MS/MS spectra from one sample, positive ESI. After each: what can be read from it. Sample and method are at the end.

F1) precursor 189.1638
105.0703(5) [C8H9+]|119.0857(13) [C9H11+]|131.0857(5) [C10H11+]|133.1012(31) [C10H13+]|145.1013(11) [C11H13+]|147.1170(6) [C11H15+]
159.1166(11) [C12H15+]|161.1324(21) [C12H17+]|187.1479(12)|189.1641(100) [precursor]
-> Ion formula C14H21+; adduct and structure open. (p = 1.00). RT = 18.0 min

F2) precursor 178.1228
58.0656(20) [C3H8N+]|91.0544(48) [C7H7+]|119.0494(44) [C8H7O+]|160.1205(3)|178.1229(100) [precursor]
-> Ion formula C11H16NO+; adduct and structure open. (p = 1.00). RT = 17.2 min.
Possible structures for C11H16NO [M]+ (probability): 34% (3-formylphenyl)methyl-trimethylazanium, C[N+](C)(C)Cc1cccc(C=O)c1; 27% (2-formylphenyl)methyl-trimethylazanium, C[N+](C)(C)Cc1ccccc1C=O; 16% trimethyl(phenacyl)azanium, C[N+](C)(C)CC(=O)c1ccccc1; 4% (4-formylphenyl)methyl-trimethylazanium, C[N+](C)(C)Cc1ccc(C=O)cc1; 19% none of these

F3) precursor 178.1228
58.0656(19) [C3H8N+]|59.0734(3)|91.0544(47) [C7H7+]|119.0493(41) [C8H7O+]|178.1228(100) [precursor]
-> Ion formula C11H16NO+; adduct and structure open. (p = 1.00). RT = 16.7 min.
Possible structures for C11H16NO [M]+ (probability): 34% (3-formylphenyl)methyl-trimethylazanium, C[N+](C)(C)Cc1cccc(C=O)c1; 27% (2-formylphenyl)methyl-trimethylazanium, C[N+](C)(C)Cc1ccccc1C=O; 16% trimethyl(phenacyl)azanium, C[N+](C)(C)CC(=O)c1ccccc1; 4% (4-formylphenyl)methyl-trimethylazanium, C[N+](C)(C)Cc1ccc(C=O)cc1; 19% none of these

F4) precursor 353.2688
55.0546(4) [C4H7+]|67.0545(44) [C5H7+]|79.0545(23) [C6H7+]|81.0701(38) [C6H9+]|91.0542(14) [C7H7+]|93.0702(30) [C7H9+]
95.0857(32) [C7H11+]|105.0700(7) [C8H9+]|107.0855(6) [C8H11+]|109.1011(5) [C8H13+]|117.0704(4)|119.0858(5) [C9H11+]
121.1010(5) [C9H13+]|123.1174(4) [C9H15+]|135.1168(6) [C10H15+]|149.1327(7) [C11H17+]|163.1479(5) [C12H19+]|173.1323(7) [C13H17+]
243.2120(28) [C18H27+]|261.2217(100) [C18H29O+]|335.2593(6) [C21H35O3+]|353.2689(94) [precursor]
-> Ion formula C21H37O4+; adduct and structure open. (p = 1.00). RT = 17.4 min

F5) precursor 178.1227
58.0656(22) [C3H8N+]|91.0544(47) [C7H7+]|119.0494(44) [C8H7O+]|178.1229(100) [precursor]
-> Ion formula C11H16NO+; adduct and structure open. Class: Benzene and substituted derivatives. (p = 1.00). RT = 17.7 min.
Possible structures for C11H16NO [M]+ (probability): 34% (3-formylphenyl)methyl-trimethylazanium, C[N+](C)(C)Cc1cccc(C=O)c1; 27% (2-formylphenyl)methyl-trimethylazanium, C[N+](C)(C)Cc1ccccc1C=O; 16% trimethyl(phenacyl)azanium, C[N+](C)(C)CC(=O)c1ccccc1; 4% (4-formylphenyl)methyl-trimethylazanium, C[N+](C)(C)Cc1ccc(C=O)cc1; 19% none of these

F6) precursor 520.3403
60.0811(3) [C3H10N+]|67.0550(2) [C5H7+]|71.0733(3)|75.8912(2)|78.0388(2)|86.0572(2)
86.0967(28) [C5H12N+]|104.1072(32) [C5H14NO+]|116.9780(2)|124.9999(17) [C2H6O4P+]|184.0737(26) [C5H15NO4P+]|502.3309(7) [C26H49NO6P+]
515.3799(2)|520.3408(100) [precursor]
-> LPC 18:2, C26H50NO7P, [M+H]+; lysophosphatidylcholine by its class-specific fragments. RT = 18.0 min

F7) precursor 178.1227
58.0656(21) [C3H8N+]|59.0733(3)|88.0217(5)|91.0544(52) [C7H7+]|119.0493(45) [C8H7O+]|178.1228(100) [precursor]
-> Ion formula C11H16NO+; adduct and structure open. (p = 1.00). RT = 17.9 min.
Possible structures for C11H16NO [M]+ (probability): 34% (3-formylphenyl)methyl-trimethylazanium, C[N+](C)(C)Cc1cccc(C=O)c1; 27% (2-formylphenyl)methyl-trimethylazanium, C[N+](C)(C)Cc1ccccc1C=O; 16% trimethyl(phenacyl)azanium, C[N+](C)(C)CC(=O)c1ccccc1; 4% (4-formylphenyl)methyl-trimethylazanium, C[N+](C)(C)Cc1ccc(C=O)cc1; 19% none of these

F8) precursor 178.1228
58.0656(22) [C3H8N+]|59.0735(3)|91.0544(52) [C7H7+]|119.0494(47) [C8H7O+]|150.0271(6)|178.1229(100) [precursor]
-> Ion formula C11H16NO+; adduct and structure open. (p = 1.00). RT = 17.3 min.
Possible structures for C11H16NO [M]+ (probability): 34% (3-formylphenyl)methyl-trimethylazanium, C[N+](C)(C)Cc1cccc(C=O)c1; 27% (2-formylphenyl)methyl-trimethylazanium, C[N+](C)(C)Cc1ccccc1C=O; 16% trimethyl(phenacyl)azanium, C[N+](C)(C)CC(=O)c1ccccc1; 4% (4-formylphenyl)methyl-trimethylazanium, C[N+](C)(C)Cc1ccc(C=O)cc1; 19% none of these

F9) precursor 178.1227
58.0656(20) [C3H8N+]|59.0734(3)|88.0217(2)|91.0544(49) [C7H7+]|119.0494(42) [C8H7O+]|178.1229(100) [precursor]
-> Ion formula C11H16NO+; adduct and structure open. (p = 1.00). RT = 17.4 min.
Possible structures for C11H16NO [M]+ (probability): 34% (3-formylphenyl)methyl-trimethylazanium, C[N+](C)(C)Cc1cccc(C=O)c1; 27% (2-formylphenyl)methyl-trimethylazanium, C[N+](C)(C)Cc1ccccc1C=O; 16% trimethyl(phenacyl)azanium, C[N+](C)(C)CC(=O)c1ccccc1; 4% (4-formylphenyl)methyl-trimethylazanium, C[N+](C)(C)Cc1ccc(C=O)cc1; 19% none of these

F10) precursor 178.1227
58.0656(22) [C3H8N+]|88.0218(4)|91.0544(51) [C7H7+]|119.0494(43) [C8H7O+]|131.0738(3)|174.1863(3)
178.1227(100) [precursor]
-> Ion formula C11H16NO+; adduct and structure open. (p = 1.00). RT = 17.6 min.
Possible structures for C11H16NO [M]+ (probability): 34% (3-formylphenyl)methyl-trimethylazanium, C[N+](C)(C)Cc1cccc(C=O)c1; 27% (2-formylphenyl)methyl-trimethylazanium, C[N+](C)(C)Cc1ccccc1C=O; 16% trimethyl(phenacyl)azanium, C[N+](C)(C)CC(=O)c1ccccc1; 4% (4-formylphenyl)methyl-trimethylazanium, C[N+](C)(C)Cc1ccc(C=O)cc1; 19% none of these

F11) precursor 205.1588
79.0544(6) [C6H7+]|81.0701(4) [C6H9+]|91.0544(14) [C7H7+]|93.0702(16) [C7H9+]|105.0701(14) [C8H9+]|107.0857(14) [C8H11+]
117.0701(11) [C9H9+]|119.0858(11) [C9H11+]|129.0701(6)|130.0782(10) [C10H10+•]|131.0857(31) [C10H11+]|133.1012(18) [C10H13+]
135.1169(6) [C10H15+]|143.0857(13) [C11H11+]|145.1014(42) [C11H13+]|149.0236(5)|157.1013(4) [C12H13+]|159.1171(19) [C12H15+]
163.1118(19) [C11H15O+]|175.1481(6) [C13H19+]|187.1484(100) [C14H19+]|205.1585(15) [precursor]
-> Ion formula C14H21O+; adduct and structure open. (p = 1.00). RT = 17.9 min.
Possible structures for C14H22O2 [M+H-H2O]+ (probability): 6% 1-[3-(2-hydroxy-2-methylpropyl)phenyl]-2-methylpropan-2-ol, CC(C)(O)Cc1cccc(CC(C)(C)O)c1; 4% 1-[4-(2-hydroxy-2-methylpropyl)phenyl]-2-methylpropan-2-ol, CC(C)(O)Cc1ccc(CC(C)(C)O)cc1; 3% 1-[4-(1-hydroxy-2-methylpropyl)phenyl]-2-methylpropan-1-ol, CC(C)C(O)c1ccc(C(O)C(C)C)cc1; 87% none of these

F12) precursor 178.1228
58.0656(21) [C3H8N+]|59.0734(3)|91.0544(47) [C7H7+]|119.0494(44) [C8H7O+]|178.1229(100) [precursor]
-> Ion formula C11H16NO+; adduct and structure open. Class: Benzene and substituted derivatives. (p = 1.00). RT = 17.0 min.
Possible structures for C11H16NO [M]+ (probability): 34% (3-formylphenyl)methyl-trimethylazanium, C[N+](C)(C)Cc1cccc(C=O)c1; 27% (2-formylphenyl)methyl-trimethylazanium, C[N+](C)(C)Cc1ccccc1C=O; 16% trimethyl(phenacyl)azanium, C[N+](C)(C)CC(=O)c1ccccc1; 4% (4-formylphenyl)methyl-trimethylazanium, C[N+](C)(C)Cc1ccc(C=O)cc1; 19% none of these

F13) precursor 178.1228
58.0656(22) [C3H8N+]|59.0734(3)|91.0545(50) [C7H7+]|119.0494(44) [C8H7O+]|178.1230(100) [precursor]
-> Ion formula C11H16NO+; adduct and structure open. (p = 1.00). RT = 16.6 min.
Possible structures for C11H16NO [M]+ (probability): 34% (3-formylphenyl)methyl-trimethylazanium, C[N+](C)(C)Cc1cccc(C=O)c1; 27% (2-formylphenyl)methyl-trimethylazanium, C[N+](C)(C)Cc1ccccc1C=O; 16% trimethyl(phenacyl)azanium, C[N+](C)(C)CC(=O)c1ccccc1; 4% (4-formylphenyl)methyl-trimethylazanium, C[N+](C)(C)Cc1ccc(C=O)cc1; 19% none of these

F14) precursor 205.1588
91.0544(10) [C7H7+]|105.0698(14) [C8H9+]|117.0701(7) [C9H9+]|119.0856(9) [C9H11+]|131.0859(83) [C10H11+]|133.1014(14) [C10H13+]
143.0854(10) [C11H11+]|145.1013(45) [C11H13+]|149.0223(6)|158.1093(8)|173.1328(100) [C13H17+]
-> Ion formula C14H21O+; adduct and structure open. (p = 1.00). RT = 17.5 min

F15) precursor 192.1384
56.8955(2)|69.8869(2)|91.0543(3) [C7H7+]|108.9199(2)|110.0087(2)|127.0103(2)
128.0195(10)|150.1283(20) [C10H16N+]|161.0836(2)|192.1386(100) [precursor]
-> Ion formula C12H18NO+; adduct and structure open. (p = 0.98). RT = 16.7 min

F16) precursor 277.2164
55.0547(6) [C4H7+]|67.0544(16) [C5H7+]|69.0703(7) [C5H9+]|79.0544(28) [C6H7+]|81.0699(13) [C6H9+]|83.0856(4) [C6H11+]
91.0544(16) [C7H7+]|93.0701(37) [C7H9+]|95.0856(11) [C7H11+]|105.0701(3) [C8H9+]|107.0857(16) [C8H11+]|109.1015(6) [C8H13+]
119.0854(3) [C9H11+]|121.1016(18) [C9H13+]|133.1014(4) [C10H13+]|135.1173(24) [C10H15+]|149.1328(16) [C11H17+]|259.2065(5) [C18H27O+]
277.2164(100) [precursor]
-> Ion formula C18H29O2+; adduct and structure open. Class: Fatty Acyls. (p = 1.00). RT = 17.9 min

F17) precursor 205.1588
50.9397(7)|91.0543(8) [C7H7+]|93.0699(7) [C7H9+]|105.8900(6)|119.0860(10) [C9H11+]|129.0699(10)
131.0862(84) [C10H11+]|143.0859(28) [C11H11+]|159.1170(100) [C12H15+]|161.0195(7)|187.1480(76) [C14H19+]|205.1594(29) [precursor]
-> Ion formula C14H21O+; adduct and structure open. (p = 1.00). RT = 17.7 min

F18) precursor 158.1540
57.0703(16) [C4H9+]|75.9299(2)|102.0916(33) [C5H12NO+]|158.1541(100) [precursor]
-> Ion C9H20NO+, likely [M+H]+ of C9H19NO; structure open. (p = 0.93). RT = 17.0 min.
Possible structures for C9H19NO [M+H]+ (probability): 12% N-tert-butyl-2,2-dimethylpropanamide, CC(C)(C)NC(=O)C(C)(C)C; 88% none of these

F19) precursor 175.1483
56.0336(4)|57.0704(10) [C4H9+]|66.0657(6)|76.0837(6)|95.0161(5)|105.0701(10) [C8H9+]
119.0860(49) [C9H11+]|131.0858(7) [C10H11+]|133.1010(12) [C10H13+]|147.1171(38) [C11H15+]|175.1486(100) [precursor]
-> Ion formula C13H19+; adduct and structure open. (p = 1.00). RT = 17.8 min

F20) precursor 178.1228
58.0656(21) [C3H8N+]|59.0734(2)|91.0544(50) [C7H7+]|119.0494(43) [C8H7O+]|178.1229(100) [precursor]
-> Ion formula C11H16NO+; adduct and structure open. Class: Benzene and substituted derivatives. (p = 1.00). RT = 16.9 min.
Possible structures for C11H16NO [M]+ (probability): 34% (3-formylphenyl)methyl-trimethylazanium, C[N+](C)(C)Cc1cccc(C=O)c1; 27% (2-formylphenyl)methyl-trimethylazanium, C[N+](C)(C)Cc1ccccc1C=O; 16% trimethyl(phenacyl)azanium, C[N+](C)(C)CC(=O)c1ccccc1; 4% (4-formylphenyl)methyl-trimethylazanium, C[N+](C)(C)Cc1ccc(C=O)cc1; 19% none of these

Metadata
Organism: Camellia sinensis
Mass spectrometer: Thermo Q-Exactive Focus
This injection: material: dark tea leaves; time: 2 years storage; factory: China Tea (Wuzhou) Co. Ltd; treatment: Liubao tea
Study: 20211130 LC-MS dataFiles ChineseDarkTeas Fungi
Keywords: Chinese dark teas, fungi
